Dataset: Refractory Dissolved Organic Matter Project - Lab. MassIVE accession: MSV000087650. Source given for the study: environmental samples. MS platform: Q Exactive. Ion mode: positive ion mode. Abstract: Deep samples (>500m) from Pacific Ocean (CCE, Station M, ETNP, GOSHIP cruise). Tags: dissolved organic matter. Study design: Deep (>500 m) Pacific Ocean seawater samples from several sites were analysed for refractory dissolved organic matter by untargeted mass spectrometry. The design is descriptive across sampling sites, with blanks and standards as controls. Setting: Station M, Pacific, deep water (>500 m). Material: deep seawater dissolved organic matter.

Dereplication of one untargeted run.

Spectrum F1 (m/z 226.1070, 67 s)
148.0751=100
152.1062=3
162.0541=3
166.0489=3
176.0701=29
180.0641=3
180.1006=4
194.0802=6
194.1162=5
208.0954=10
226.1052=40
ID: C11H16NO4+; most likely C11H15NO4 as [M+H]+. No structure assigned.
Peaks:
m/z 148.0751 C9H10NO+ (C2H6O3 lost)
m/z 176.0701 C10H10NO2+ (CH6O2 lost)
m/z 194.0802 C10H12NO3+ (CH4O lost)
m/z 208.0954 C11H14NO3+ (H2O lost)
m/z 226.1052 C11H16NO4+ (precursor)

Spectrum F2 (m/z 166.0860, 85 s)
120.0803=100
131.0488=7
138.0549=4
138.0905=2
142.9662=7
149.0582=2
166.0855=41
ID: Best structure, with high confidence: Phenylalanine, NC(Cc1ccccc1)C(=O)O (C9H11NO2, [M+H]+). Class: Carboxylic acids and derivatives.
Structure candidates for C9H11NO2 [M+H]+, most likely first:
Phenylalanine, NC(Cc1ccccc1)C(=O)O: 0.92
something else: 0.08
Peaks:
m/z 120.0803 C8H10N+ phenylalanine immonium
m/z 131.0488 C9H7O+ (H2O + NH3 lost)
m/z 166.0855 C9H12NO2+ (precursor)

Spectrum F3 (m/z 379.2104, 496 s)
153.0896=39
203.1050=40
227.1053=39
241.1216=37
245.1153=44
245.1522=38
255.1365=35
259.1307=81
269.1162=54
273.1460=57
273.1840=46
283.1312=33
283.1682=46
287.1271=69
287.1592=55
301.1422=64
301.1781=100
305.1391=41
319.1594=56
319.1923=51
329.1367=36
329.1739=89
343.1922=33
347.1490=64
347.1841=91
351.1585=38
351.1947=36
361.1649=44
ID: Ion formula C21H31O6+; adduct and structure open.
Peaks:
m/z 153.0896 C9H13O2+
m/z 203.1050 C13H15O2+ (C8H16O4 lost)
m/z 245.1153 C15H17O3+ (C6H14O3 lost)
m/z 245.1522 C16H21O2+ (C5H10O4 lost)
m/z 259.1307 C16H19O3+ (C5H12O3 lost)
m/z 273.1840 C18H25O2+ (C3H6O4 lost)
m/z 283.1312 C18H19O3+ (C3H12O3 lost)
m/z 283.1682 C19H23O2+ (C2H8O4 lost)
m/z 301.1422 C18H21O4+ (C3H10O2 lost)
m/z 301.1781 C19H25O3+ (C2H6O3 lost)
m/z 329.1739 C20H25O4+ (CH6O2 lost)
m/z 347.1841 C20H27O5+ (CH4O lost)

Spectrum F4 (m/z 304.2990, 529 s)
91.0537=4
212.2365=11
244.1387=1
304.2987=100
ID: Ion formula C21H38N+; adduct and structure open. Class: Benzene and substituted derivatives.
Peaks:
m/z 91.0537 C7H7+
m/z 212.2365 C14H30N+ (C7H8 lost)
m/z 304.2987 C21H38N+ (precursor)

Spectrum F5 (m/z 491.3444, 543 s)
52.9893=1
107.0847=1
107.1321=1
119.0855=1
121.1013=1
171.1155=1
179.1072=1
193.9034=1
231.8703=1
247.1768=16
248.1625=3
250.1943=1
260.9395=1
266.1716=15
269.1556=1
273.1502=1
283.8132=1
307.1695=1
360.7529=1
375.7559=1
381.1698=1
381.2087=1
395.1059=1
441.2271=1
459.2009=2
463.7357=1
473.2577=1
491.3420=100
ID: C26H48N2NaO5+; most likely C26H48N2O5 as [M+Na]+. No structure assigned. Another ion of the same compound would help confirm this.
Peaks:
m/z 107.0847 C8H11+
m/z 119.0855 C9H11+
m/z 121.1013 C9H13+
m/z 171.1155 C13H15+
m/z 247.1768 C13H24N2NaO+
m/z 248.1625 C15H22NO2+
m/z 266.1716 C13H25NNaO3+
m/z 491.3420 C26H48N2NaO5+ (precursor)

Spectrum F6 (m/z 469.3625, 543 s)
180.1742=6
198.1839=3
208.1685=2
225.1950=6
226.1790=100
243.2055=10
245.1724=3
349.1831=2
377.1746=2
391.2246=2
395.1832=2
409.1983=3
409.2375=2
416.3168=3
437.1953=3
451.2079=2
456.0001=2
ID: Ion formula C26H49N2O5+; adduct and structure open.
Peaks:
m/z 180.1742 C12H22N+
m/z 225.1950 C13H25N2O+
m/z 226.1790 C13H24NO2+
m/z 243.2055 C13H27N2O2+

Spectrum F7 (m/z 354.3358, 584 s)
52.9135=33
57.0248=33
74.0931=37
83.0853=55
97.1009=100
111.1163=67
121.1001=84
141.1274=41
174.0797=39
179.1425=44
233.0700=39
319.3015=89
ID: Ion formula C22H44NO2+; adduct and structure open.
Peaks:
m/z 83.0853 C6H11+
m/z 97.1009 C7H13+
m/z 111.1163 C8H15+
m/z 121.1001 C9H13+
m/z 141.1274 C9H17O+
m/z 179.1425 C12H19O+ (C10H25NO lost)

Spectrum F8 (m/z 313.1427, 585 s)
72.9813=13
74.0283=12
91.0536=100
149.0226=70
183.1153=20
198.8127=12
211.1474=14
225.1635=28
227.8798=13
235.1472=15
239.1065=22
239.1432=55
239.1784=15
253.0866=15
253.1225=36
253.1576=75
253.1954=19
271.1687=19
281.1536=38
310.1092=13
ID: Ion formula C19H21O4+; adduct and structure open.
Peaks:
m/z 91.0536 C7H7+
m/z 149.0226 C8H5O3+ (C11H16O lost)
m/z 183.1153 C14H15+ (C5H6O4 lost)
m/z 211.1474 C16H19+ (C3H2O4 lost)
m/z 225.1635 C17H21+ (C2O4 lost)
m/z 235.1472 C18H19+ (CH2O4 lost)
m/z 239.1065 C16H15O2+ (C3H6O2 lost)

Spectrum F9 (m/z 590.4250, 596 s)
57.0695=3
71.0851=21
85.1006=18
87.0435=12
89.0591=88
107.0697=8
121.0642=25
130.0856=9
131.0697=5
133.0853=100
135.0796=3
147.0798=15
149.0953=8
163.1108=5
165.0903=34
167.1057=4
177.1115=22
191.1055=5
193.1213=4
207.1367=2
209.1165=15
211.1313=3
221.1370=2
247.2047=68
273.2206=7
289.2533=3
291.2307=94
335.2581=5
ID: Ion formula C31H60NO9+; adduct and structure open. Class: Phenol ethers.
Peaks:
m/z 71.0851 C5H11+
m/z 85.1006 C6H13+
m/z 87.0435 C4H7O2+
m/z 107.0697 C4H11O3+
m/z 121.0642 C8H9O+
m/z 131.0697 C6H11O3+
m/z 147.0798 C10H11O+
m/z 149.0953 C10H13O+
m/z 163.1108 C11H15O+
m/z 165.0903 C10H13O2+
m/z 191.1055 C12H15O2+
m/z 193.1213 C12H17O2+
m/z 209.1165 C12H17O3+
m/z 247.2047 C17H27O+
m/z 273.2206 C19H29O+
m/z 291.2307 C19H31O2+

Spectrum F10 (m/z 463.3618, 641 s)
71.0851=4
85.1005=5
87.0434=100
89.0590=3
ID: Ion formula probably C25H51O7+.
Peaks:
m/z 85.1005 C6H13+
m/z 87.0434 C4H7O2+
